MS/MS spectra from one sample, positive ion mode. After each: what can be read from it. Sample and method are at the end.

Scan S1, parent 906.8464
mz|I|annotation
906.8419|1.00|C57H112NO6+ precursor
605.5484|0.64|C39H73O4+
607.5648|0.34|C39H75O4+
633.5790|0.12|C41H77O4+
577.5174|0.09|C37H69O4+
Result: Level 3: TG 54:1 | C57H108O6 | [M+NH4]+. Retention time: 11.1 min.

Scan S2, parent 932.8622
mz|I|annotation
932.8619|1.00|C59H114NO6+ precursor
633.5799|0.29|C41H77O4+
603.5318|0.20|C39H71O4+
635.5947|0.15|C41H79O4+
631.5649|0.15|C41H75O4+
659.5955|0.13|C43H79O4+
575.5024|0.13|C37H67O4+
605.5504|0.08|C39H73O4+
661.6099|0.03|C43H81O4+
577.5204|0.02|C37H69O4+
915.8345|0.02|C59H111O6+ (loss of NH3)
Result: triacylglycerol; TG 56:2; C59H110O6; [M+NH4]+. Retention time: 11.1 min.

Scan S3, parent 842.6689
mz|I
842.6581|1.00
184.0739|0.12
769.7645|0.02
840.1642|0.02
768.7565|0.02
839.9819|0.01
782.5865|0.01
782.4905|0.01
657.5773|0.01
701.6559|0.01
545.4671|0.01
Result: Not annotated. Retention time: 11.0 min.

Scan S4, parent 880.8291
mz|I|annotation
880.8285|1.00|C55H110NO6+ precursor
579.5343|0.58|C37H71O4+
607.5649|0.38|C39H75O4+
551.5023|0.05|C35H67O4+
Result: Lipid: TG 52:0 (C55H106O6, [M+NH4]+). Retention time: 11.0 min.

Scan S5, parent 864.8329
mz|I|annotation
591.5682|1.00|C39H75O3+
565.5536|0.88|C37H73O3+
577.5195|0.27|
782.5656|0.21|
563.5410|0.21|C37H71O3+
593.5861|0.18|C39H77O3+
847.8090|0.18|C55H107O5+ (loss of NH3)
605.5497|0.09|
806.5670|0.06|
619.6036|0.06|C41H79O3+
805.5830|0.06|
723.4976|0.05|
549.4822|0.05|
579.5352|0.05|C37H71O4+
681.5747|0.05|
Result: Ion formula probably C55H110NO5+. Retention time: 11.2 min.

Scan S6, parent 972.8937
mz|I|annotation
972.8925|1.00|C62H118NO6+ precursor
673.6109|0.23|C44H81O4+
675.6276|0.22|C44H83O4+
601.5174|0.22|C39H69O4+
955.8681|0.04|C62H115O6+ (loss of NH3)
573.4842|0.02|C37H65O4+
701.6467|0.02|C46H85O4+
603.5350|0.01|C39H71O4+
Result: Level 3: TG 59:3 | C62H114O6 | [M+NH4]+. Only the total of carbons and double bonds is known. Retention time: 11.2 min.

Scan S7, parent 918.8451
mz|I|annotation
918.8458|1.00|C58H112NO6+ precursor
619.5653|0.50|C40H75O4+
603.5343|0.33|C39H71O4+
617.5501|0.19|C40H73O4+
621.5803|0.15|C40H77O4+
605.5485|0.09|C39H73O4+
645.5802|0.09|C42H77O4+
575.5029|0.09|C37H67O4+
631.5646|0.03|C41H75O4+
901.8221|0.02|C58H109O6+ (loss of NH3)
591.5336|0.02|C38H71O4+
Result: triacylglycerol; TG 55:2; C58H108O6; [M+NH4]+. Sum composition; the individual chains are not resolved. Retention time: 10.9 min.

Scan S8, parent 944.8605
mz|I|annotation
944.8627|1.00|C60H114NO6+ precursor
645.5837|0.20|C42H77O4+
601.5179|0.15|C39H69O4+
647.5967|0.15|C42H79O4+
573.4868|0.04|C37H65O4+
927.8418|0.03|C60H111O6+ (loss of NH3)
631.5693|0.03|C41H75O4+
617.5552|0.03|
673.6066|0.02|
671.5936|0.02|C44H79O4+
629.5500|0.02|C41H73O4+
575.5089|0.02|
673.6301|0.02|C41H85O6+
603.5364|0.01|C39H71O4+
643.5683|0.01|C42H75O4+
88.1131|0.01|C5H14N+
Result: Level 3: TG 57:3 | C60H110O6 | [M+NH4]+. Retention time: 11.0 min.

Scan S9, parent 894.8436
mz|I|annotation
894.8417|1.00|C56H112NO6+ precursor
607.5591|0.67|
835.6148|0.53|
711.6237|0.32|
579.5329|0.30|C37H71O4+
689.6503|0.09|
621.5800|0.07|C40H77O4+
593.5497|0.05|C38H73O4+
184.0746|0.04|
Result: [M+NH4]+ of TG 53:0, C56H108O6 (rule-based lipid annotation). Retention time: 11.1 min.

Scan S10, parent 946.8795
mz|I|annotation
946.8755|1.00|C60H116NO6+ precursor
647.5942|0.25|C42H79O4+
575.5012|0.14|C37H67O4+
649.6105|0.14|C42H81O4+
603.5336|0.13|C39H71O4+
673.6109|0.13|C44H81O4+
675.6247|0.04|C44H83O4+
645.5792|0.04|C42H77O4+
631.5627|0.02|C41H75O4+
577.5173|0.01|C37H69O4+
619.5690|0.01|C40H75O4+
617.5438|0.01|
929.8454|0.01|
661.6092|0.01|C43H81O4+
Result: Level 3: TG 57:2 | C60H112O6 | [M+NH4]+. Retention time: 11.2 min.

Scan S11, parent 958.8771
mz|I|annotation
958.8775|1.00|C61H116NO6+ precursor
659.5965|0.32|C43H79O4+
661.6118|0.30|C43H81O4+
601.5184|0.25|C39H69O4+
941.8533|0.06|C61H113O6+ (loss of NH3)
685.6095|0.06|C45H81O4+
575.5031|0.06|C37H67O4+
603.5323|0.05|C39H71O4+
687.6262|0.04|C45H83O4+
573.4866|0.04|C37H65O4+
631.5624|0.04|C41H75O4+
629.5455|0.02|
657.5802|0.02|C43H77O4+
Result: [M+NH4]+ of TG 58:3, C61H112O6 (rule-based lipid annotation). Retention time: 11.1 min.

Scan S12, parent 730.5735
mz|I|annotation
730.5731|1.00|C41H81NO7P+ precursor
339.2899|0.74|C21H39O3+
392.2930|0.38|
294.3163|0.03|C20H40N+
712.5608|0.03|C41H79NO6P+ (loss of H2O)
Result: The ion is C41H81NO7P+. Likely class: Glycerophospholipids. Retention time: 11.1 min.

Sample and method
Run details: run type: pooled QC
Dataset: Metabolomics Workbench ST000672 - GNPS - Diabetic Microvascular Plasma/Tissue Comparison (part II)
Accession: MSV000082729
